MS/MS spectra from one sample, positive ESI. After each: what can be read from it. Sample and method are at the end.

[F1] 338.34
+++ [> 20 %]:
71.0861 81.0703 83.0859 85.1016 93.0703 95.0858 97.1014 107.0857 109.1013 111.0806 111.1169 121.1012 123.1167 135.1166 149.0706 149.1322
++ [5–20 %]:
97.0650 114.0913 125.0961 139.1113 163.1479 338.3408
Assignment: Level 3: C22H43NO | [M+H]+ | FA 22:1 amide or isomer. Belongs to fatty acid amide. Retention time: 1311 s.
Peaks:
338.3408 = C22H44NO+ (precursor)
163.1479 = C12H19+
149.1322 = C11H17+
139.1113 = C9H15O+
135.1166 = C10H15+
125.0961 = C8H13O+
123.1167 = C9H15+
121.1012 = C9H13+
114.0913 = C6H12NO+
111.1169 = C8H15+
111.0806 = C7H11O+
109.1013 = C8H13+
107.0857 = C8H11+
97.1014 = C7H13+
97.0650 = C6H9O+
95.0858 = C7H11+
93.0703 = C7H9+
85.1016 = C6H13+
83.0859 = C6H11+
81.0703 = C6H9+
71.0861 = C5H11+

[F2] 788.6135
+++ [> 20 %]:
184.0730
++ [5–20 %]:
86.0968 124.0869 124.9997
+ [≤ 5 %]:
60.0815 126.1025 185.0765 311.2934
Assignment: [M+H]+ of PC 36:1, C44H86NO8P (rule-based lipid annotation). Retention time: 1116 s.
Peaks:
184.0730 = C5H15NO4P+
124.9997 = C2H6O4P+
86.0968 = C5H12N+

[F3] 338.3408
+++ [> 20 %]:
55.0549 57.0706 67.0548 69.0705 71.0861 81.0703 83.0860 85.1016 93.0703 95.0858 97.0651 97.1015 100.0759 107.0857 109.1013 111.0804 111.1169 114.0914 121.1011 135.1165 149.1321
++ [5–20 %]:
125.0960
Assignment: C22H43NO, seen as [M+H]+: FA 22:1 amide. Compound class: fatty acid amide. Retention time: 1250 s.
Peaks:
149.1321 = C11H17+
135.1165 = C10H15+
125.0960 = C8H13O+
121.1011 = C9H13+
114.0914 = C6H12NO+
111.1169 = C8H15+
111.0804 = C7H11O+
109.1013 = C8H13+
107.0857 = C8H11+
100.0759 = C5H10NO+
97.1015 = C7H13+
97.0651 = C6H9O+
95.0858 = C7H11+
93.0703 = C7H9+
85.1016 = C6H13+
83.0860 = C6H11+
81.0703 = C6H9+
71.0861 = C5H11+
69.0705 = C5H9+
67.0548 = C5H7+
57.0706 = C4H9+
55.0549 = C4H7+

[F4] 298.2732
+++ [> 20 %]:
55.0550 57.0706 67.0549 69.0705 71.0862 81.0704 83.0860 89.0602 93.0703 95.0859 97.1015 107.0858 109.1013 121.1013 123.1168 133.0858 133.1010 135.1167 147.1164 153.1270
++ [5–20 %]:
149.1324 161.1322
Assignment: Level 3: C18H32O2 | [M+NH4]+ | Chaulmoogric Acid or isomer | C1=CCCC1CCCCCCCCCCCCC(=O)O Chain, branch and double-bond positions are not determined. (Lipids and lipid-like molecules > Fatty Acyls). Retention time: 1113 s.
Peaks:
147.1164 = C11H15+
135.1167 = C10H15+
133.1010 = C10H13+
123.1168 = C9H15+
121.1013 = C9H13+
109.1013 = C8H13+
107.0858 = C8H11+
97.1015 = C7H13+
95.0859 = C7H11+
93.0703 = C7H9+
83.0860 = C6H11+
81.0704 = C6H9+
71.0862 = C5H11+
69.0705 = C5H9+
67.0549 = C5H7+
57.0706 = C4H9+
55.0550 = C4H7+

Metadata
Organism: Nostoc punctiforme
Acquired on: Q Exactive
Preparation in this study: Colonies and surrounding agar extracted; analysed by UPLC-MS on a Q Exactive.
Extract: colony and surrounding agar
Genotype: pks2 knockout
Medium: BG11 agar (with nitrogen)
Strain: ATCC 29133 (PCC 73102)
Title: Nostoc punctiforme ATCC 29133
